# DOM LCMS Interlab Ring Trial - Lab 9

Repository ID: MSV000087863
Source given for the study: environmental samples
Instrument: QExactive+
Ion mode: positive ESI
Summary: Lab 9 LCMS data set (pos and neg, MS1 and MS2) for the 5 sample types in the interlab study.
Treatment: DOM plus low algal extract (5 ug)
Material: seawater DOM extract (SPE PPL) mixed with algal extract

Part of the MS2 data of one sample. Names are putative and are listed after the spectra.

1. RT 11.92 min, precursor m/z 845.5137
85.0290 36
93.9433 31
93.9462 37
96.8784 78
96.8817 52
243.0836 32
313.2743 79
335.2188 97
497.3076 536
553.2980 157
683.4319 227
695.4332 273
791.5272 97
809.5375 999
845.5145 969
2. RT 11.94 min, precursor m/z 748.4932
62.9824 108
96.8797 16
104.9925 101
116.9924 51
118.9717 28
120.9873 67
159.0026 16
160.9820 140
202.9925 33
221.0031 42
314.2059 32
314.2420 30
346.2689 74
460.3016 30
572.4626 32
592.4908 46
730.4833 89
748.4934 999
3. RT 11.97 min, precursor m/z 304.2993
58.0659 84 C3H8N+
62.9824 26
91.0546 276 C7H7+
96.8806 10
113.0600 59
129.9877 66
212.2370 188 C14H30N+ loss of C7H8
304.2994 999 C21H38N+ (precursor)
4. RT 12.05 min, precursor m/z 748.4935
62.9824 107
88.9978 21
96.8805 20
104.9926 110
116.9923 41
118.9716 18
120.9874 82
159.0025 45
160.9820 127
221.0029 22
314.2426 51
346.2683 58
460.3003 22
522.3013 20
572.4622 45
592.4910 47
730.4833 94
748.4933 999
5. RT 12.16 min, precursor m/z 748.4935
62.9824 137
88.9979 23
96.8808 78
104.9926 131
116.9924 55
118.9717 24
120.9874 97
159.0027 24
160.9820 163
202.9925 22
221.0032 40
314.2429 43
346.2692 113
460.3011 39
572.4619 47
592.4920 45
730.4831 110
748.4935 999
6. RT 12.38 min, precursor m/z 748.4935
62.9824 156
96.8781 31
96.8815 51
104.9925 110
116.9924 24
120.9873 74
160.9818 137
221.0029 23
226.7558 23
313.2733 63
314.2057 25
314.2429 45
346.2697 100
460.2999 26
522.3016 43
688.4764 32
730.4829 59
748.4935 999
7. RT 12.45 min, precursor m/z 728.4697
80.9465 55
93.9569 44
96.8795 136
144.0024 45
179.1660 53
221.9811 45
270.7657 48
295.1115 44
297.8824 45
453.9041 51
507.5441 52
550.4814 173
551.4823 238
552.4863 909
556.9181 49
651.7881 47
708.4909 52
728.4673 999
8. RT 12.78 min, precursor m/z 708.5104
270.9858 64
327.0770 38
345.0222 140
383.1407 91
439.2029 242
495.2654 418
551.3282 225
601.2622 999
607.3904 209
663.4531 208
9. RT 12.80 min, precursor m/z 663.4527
55.0296 46
57.0706 82
327.0779 97
383.1401 292
439.2029 543 C26H32O4P+
495.2655 999 C30H40O4P+
551.3283 504 C34H48O4P+
607.3906 413 C38H56O4P+ loss of C4H8
663.4554 170 C42H64O4P+ (precursor)
10. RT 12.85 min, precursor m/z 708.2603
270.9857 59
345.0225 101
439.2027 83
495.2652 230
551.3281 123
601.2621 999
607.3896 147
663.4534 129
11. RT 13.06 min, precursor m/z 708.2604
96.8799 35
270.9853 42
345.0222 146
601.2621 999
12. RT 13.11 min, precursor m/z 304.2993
58.0658 97 C3H8N+
62.9823 10
91.0546 306 C7H7+
113.0599 58
129.9875 62
212.2371 212 C14H30N+ loss of C7H8
304.2994 999 C21H38N+ (precursor)
13. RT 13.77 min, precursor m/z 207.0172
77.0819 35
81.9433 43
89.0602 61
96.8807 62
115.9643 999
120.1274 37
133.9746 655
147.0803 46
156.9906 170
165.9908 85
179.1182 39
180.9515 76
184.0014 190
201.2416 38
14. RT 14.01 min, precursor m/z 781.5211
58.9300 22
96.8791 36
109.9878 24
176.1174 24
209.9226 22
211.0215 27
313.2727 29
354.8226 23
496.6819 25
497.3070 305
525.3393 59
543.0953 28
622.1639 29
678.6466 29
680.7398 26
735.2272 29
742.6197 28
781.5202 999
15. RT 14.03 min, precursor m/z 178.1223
58.0659 136 C3H8N+
59.0737 12
88.0220 55
91.0547 53 C7H7+ loss of C4H9NO
119.0492 326 C8H7O+ loss of C3H9N
178.1224 999 C11H16NO+ (precursor)
16. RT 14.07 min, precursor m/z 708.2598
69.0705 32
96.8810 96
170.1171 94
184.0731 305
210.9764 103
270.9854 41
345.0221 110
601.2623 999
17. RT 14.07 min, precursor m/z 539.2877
57.0706 511 C4H9+
69.0341 200 C4H5O+
71.0861 447 C5H11+
73.0290 402 C3H5O2+
81.0704 273 C6H9+
83.0860 255 C6H11+
85.0289 275 C4H5O2+
85.1017 316 C6H13+
95.0859 497 C7H11+
109.0287 478 C6H5O2+
109.1014 260 C8H13+
111.0443 491 C6H7O2+
127.0390 385 C6H7O3+
132.9954 276 C4H5O3S+
191.0007 397 C6H7O5S+
239.2366 864 C16H31O+
313.2733 481
539.2881 999 C25H47O10S+ (precursor)
18. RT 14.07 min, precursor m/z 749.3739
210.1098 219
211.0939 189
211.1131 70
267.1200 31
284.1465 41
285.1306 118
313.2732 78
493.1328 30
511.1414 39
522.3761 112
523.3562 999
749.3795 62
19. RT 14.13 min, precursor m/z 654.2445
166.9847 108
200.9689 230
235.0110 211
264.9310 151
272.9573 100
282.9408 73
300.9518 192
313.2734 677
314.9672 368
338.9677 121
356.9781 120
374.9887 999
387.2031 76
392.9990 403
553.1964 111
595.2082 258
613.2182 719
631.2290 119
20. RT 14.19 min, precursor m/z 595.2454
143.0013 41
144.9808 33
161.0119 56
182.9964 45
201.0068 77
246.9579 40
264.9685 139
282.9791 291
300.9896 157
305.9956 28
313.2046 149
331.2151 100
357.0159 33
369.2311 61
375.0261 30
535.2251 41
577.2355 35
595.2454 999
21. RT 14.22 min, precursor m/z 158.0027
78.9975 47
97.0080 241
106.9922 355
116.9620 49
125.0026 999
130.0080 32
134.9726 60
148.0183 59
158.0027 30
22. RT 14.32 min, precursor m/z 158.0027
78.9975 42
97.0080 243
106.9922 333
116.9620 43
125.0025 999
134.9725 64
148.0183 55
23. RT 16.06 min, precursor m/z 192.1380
58.0659 116 C3H8N+
105.0701 50 C8H9+ loss of C4H9NO
109.9033 33
113.9639 23
119.0493 42 C8H7O+ loss of C4H11N
127.9136 24
131.9742 27
133.0648 432 C9H9O+ loss of C3H9N
145.9241 46
150.9294 29
151.9767 66
164.0705 26
168.9400 225
174.0547 14
184.9562 28
186.9354 45
192.1381 999 C12H18NO+ (precursor)

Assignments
1 (845.5137): Not annotated.
2 (748.4932): No annotation.
3 (304.2993): Benzododecinium, CCCCCCCCCCCC[N+](C)(C)Cc1ccccc1 or a close isomer (C21H38N, [M]+). Class: Benzene and substituted derivatives.
Chance of each structure for C21H38N [M]+: Benzododecinium, CCCCCCCCCCCC[N+](C)(C)Cc1ccccc1 95% | not listed 5%
4 (748.4935): Unknown.
5 (748.4935): No confident match or formula.
6 (748.4935): Not annotated.
7 (728.4697): Unknown.
8 (708.5104): Not annotated.
9 (663.4527): Putatively Tris(2,4-di-tert-butylphenyl)phosphate (C42H63O4P, [M+H]+): CC(C)(C)c1ccc(OP(=O)(Oc2ccc(C(C)(C)C)cc2C(C)(C)C)Oc2ccc(C(C)(C)C)cc2C(C)(C)C)c(C(C)(C)C)c1 Regioisomers cannot be ruled out by MS2. (Organic acids and derivatives / Organic phosphoric acids and derivatives) Co-elutes with 8, which gives this ion as a fragment: possibly formed in the source.
10 (708.2603): Unassigned.
11 (708.2604): Unassigned.
12 (304.2993): Benzododecinium, CCCCCCCCCCCC[N+](C)(C)Cc1ccccc1 or a close isomer (C21H38N, [M]+). Class: Benzene and substituted derivatives. Confidence 0.96.
Chance of each structure for C21H38N [M]+: Benzododecinium, CCCCCCCCCCCC[N+](C)(C)Cc1ccccc1 96% | not listed 4%
13 (207.0172): Unassigned.
14 (781.5211): Unknown.
15 (178.1223): The ion is C11H16NO+. Class: Benzene and substituted derivatives.
Chance of each structure for C11H16NO [M]+: (3-formylphenyl)methyl-trimethylazanium, C[N+](C)(C)Cc1cccc(C=O)c1 34% | (2-formylphenyl)methyl-trimethylazanium, C[N+](C)(C)Cc1ccccc1C=O 27% | trimethyl(phenacyl)azanium, C[N+](C)(C)CC(=O)c1ccccc1 16% | (4-formylphenyl)methyl-trimethylazanium, C[N+](C)(C)Cc1ccc(C=O)cc1 4% | not listed 19%
16 (708.2598): Not annotated.
17 (539.2877): The ion is C25H47O10S+. This ion alone may not settle the call.
18 (749.3739): Level 4: C39H47F3N8O4 | [M+H]+.
19 (654.2445): Not annotated.
20 (595.2454): No confident match or formula.
21 (158.0027): No confident match or formula.
22 (158.0027): Not annotated.
23 (192.1380): The ion is C12H18NO+. Confidence 0.99.
Chance of each structure for C12H18NO [M]+: trimethyl-[2-(4-methylphenyl)-2-oxoethyl]azanium, Cc1ccc(C(=O)C[N+](C)(C)C)cc1 36% | (4-acetylphenyl)methyl-trimethylazanium, CC(=O)c1ccc(C[N+](C)(C)C)cc1 7% | not listed 57%
